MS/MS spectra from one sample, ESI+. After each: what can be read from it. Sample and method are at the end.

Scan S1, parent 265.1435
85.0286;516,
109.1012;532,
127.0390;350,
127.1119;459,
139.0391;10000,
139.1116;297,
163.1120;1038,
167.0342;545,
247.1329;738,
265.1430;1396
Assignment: Composition C15H21O4+; not identified further. Observed at 4.2 min.
Peak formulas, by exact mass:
  85.0286 C4H5O2+
  109.1012 C8H13+
  127.1119 C8H15O+
  139.0391 C7H7O3+
  163.1120 C11H15O+
  167.0342 C8H7O4+ (C7H14 lost)
  247.1329 C15H19O3+ (H2O lost)
  265.1430 C15H21O4+ (precursor)

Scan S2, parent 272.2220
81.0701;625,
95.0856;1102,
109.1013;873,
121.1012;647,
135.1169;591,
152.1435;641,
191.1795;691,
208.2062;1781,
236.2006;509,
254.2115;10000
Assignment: C15H30NO3+; most likely C15H29NO3 as [M+H]+. No structure assigned. Observed at 4.4 min.
Structure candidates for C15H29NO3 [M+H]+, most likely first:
  15-amino-15-oxopentadecanoic acid, NC(=O)CCCCCCCCCCCCCC(=O)O (in silico) (0.16)
  none of these (0.84)
Peak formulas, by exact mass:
  81.0701 C6H9+
  95.0856 C7H11+
  109.1013 C8H13+
  121.1012 C9H13+
  135.1169 C10H15+
  152.1435 C10H18N+
  191.1795 C14H23+ (CH7NO3 lost)
  208.2062 C14H26N+ (CH2O2 + H2O lost)
  236.2006 C15H26NO+ (2 H2O lost)
  254.2115 C15H28NO2+ (H2O lost)

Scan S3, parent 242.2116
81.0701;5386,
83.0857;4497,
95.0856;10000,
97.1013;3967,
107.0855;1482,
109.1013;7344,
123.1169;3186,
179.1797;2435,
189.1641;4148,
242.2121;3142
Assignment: Composition C14H28NO2+; not identified further. Observed at 4.2 min.
Peak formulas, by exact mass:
  81.0701 C6H9+
  83.0857 C6H11+
  95.0856 C7H11+
  97.1013 C7H13+
  107.0855 C8H11+
  109.1013 C8H13+
  123.1169 C9H15+
  179.1797 C13H23+ (CH5NO2 lost)
  189.1641 C14H21+ (2 H2O + NH3 lost)
  242.2121 C14H28NO2+ (precursor)

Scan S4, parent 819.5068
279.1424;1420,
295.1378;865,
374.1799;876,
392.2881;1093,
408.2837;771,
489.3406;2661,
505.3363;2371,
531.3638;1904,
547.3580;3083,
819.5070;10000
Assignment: Unknown. Observed at 4.3 min.

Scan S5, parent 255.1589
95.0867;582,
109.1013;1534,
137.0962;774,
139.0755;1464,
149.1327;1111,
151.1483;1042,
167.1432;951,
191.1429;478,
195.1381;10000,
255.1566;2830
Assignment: Composition C14H23O4+; not identified further. Observed at 4.2 min.
Peak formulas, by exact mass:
  109.1013 C8H13+
  137.0962 C9H13O+
  139.0755 C8H11O2+
  149.1327 C11H17+
  151.1483 C11H19+
  167.1432 C11H19O+ (C3H4O3 lost)
  191.1429 C13H19O+ (CH2O2 + H2O lost)
  195.1381 C12H19O2+ (C2H4O2 lost)
  255.1566 C14H23O4+ (precursor)

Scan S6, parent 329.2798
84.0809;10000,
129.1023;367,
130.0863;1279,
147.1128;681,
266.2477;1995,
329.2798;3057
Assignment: Neutral formula C18H36N2O3 ([M+H]+); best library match Lauroyl Lysine, SMILES CCCCCCCCCCCC(=O)NCCCCC(N)C(=O)O. The spectrum does not place double bonds or branches. Observed at 4.3 min.
Peak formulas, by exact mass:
  84.0809 C5H10N+
  129.1023 C6H13N2O+
  130.0863 C6H12NO2+
  147.1128 C6H15N2O2+
  266.2477 C17H32NO+ (CH5NO2 lost)
  329.2798 C18H37N2O3+ (precursor)

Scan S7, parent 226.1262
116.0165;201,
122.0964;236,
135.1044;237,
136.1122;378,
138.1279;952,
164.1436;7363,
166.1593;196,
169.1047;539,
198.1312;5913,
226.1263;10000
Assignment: C12H20NOS+; most likely C12H19NOS as [M+H]+. No structure assigned. Observed at 4.3 min.
Peak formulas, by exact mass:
  136.1122 C9H14N+ (C3H6OS lost)
  138.1279 C9H16N+ (C3H4OS lost)
  164.1436 C11H18N+ (CH2OS lost)
  169.1047 C10H17S+ (C2H3NO lost)
  198.1312 C11H20NS+ (CO lost)
  226.1263 C12H20NOS+ (precursor)

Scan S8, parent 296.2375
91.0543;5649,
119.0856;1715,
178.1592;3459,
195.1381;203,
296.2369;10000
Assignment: C21H30N+; most likely C21H29N as [M+H]+. No structure assigned. Likely class: Benzene and substituted derivatives. Observed at 4.2 min.
Structure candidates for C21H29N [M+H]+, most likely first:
  CC(Cc1ccccc1)N(C)CCCCCc1ccccc1 (0.11)
  3-phenyl-N-(3-phenylpropyl)-N-propylpropan-1-amine, CCCN(CCCc1ccccc1)CCCc1ccccc1 (0.05)
  6-phenyl-N-(1-phenylpropan-2-yl)hexan-1-amine, CC(Cc1ccccc1)NCCCCCCc1ccccc1 (0.03)
  none of these (0.81)
Peak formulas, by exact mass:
  91.0543 C7H7+
  119.0856 C9H11+
  178.1592 C12H20N+
  296.2369 C21H30N+ (precursor)

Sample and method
Organism: Amycolatopsis
Acquired on: Q-Exactive
Study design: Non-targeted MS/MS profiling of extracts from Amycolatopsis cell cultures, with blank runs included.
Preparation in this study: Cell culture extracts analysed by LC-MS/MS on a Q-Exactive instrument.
Material: cell culture extract
Method: Q-Exactive LC-MS/MS
Title: Amycolatopsis Extracts
Keywords: Amycolatopsis, LC-MS/MS, extracts
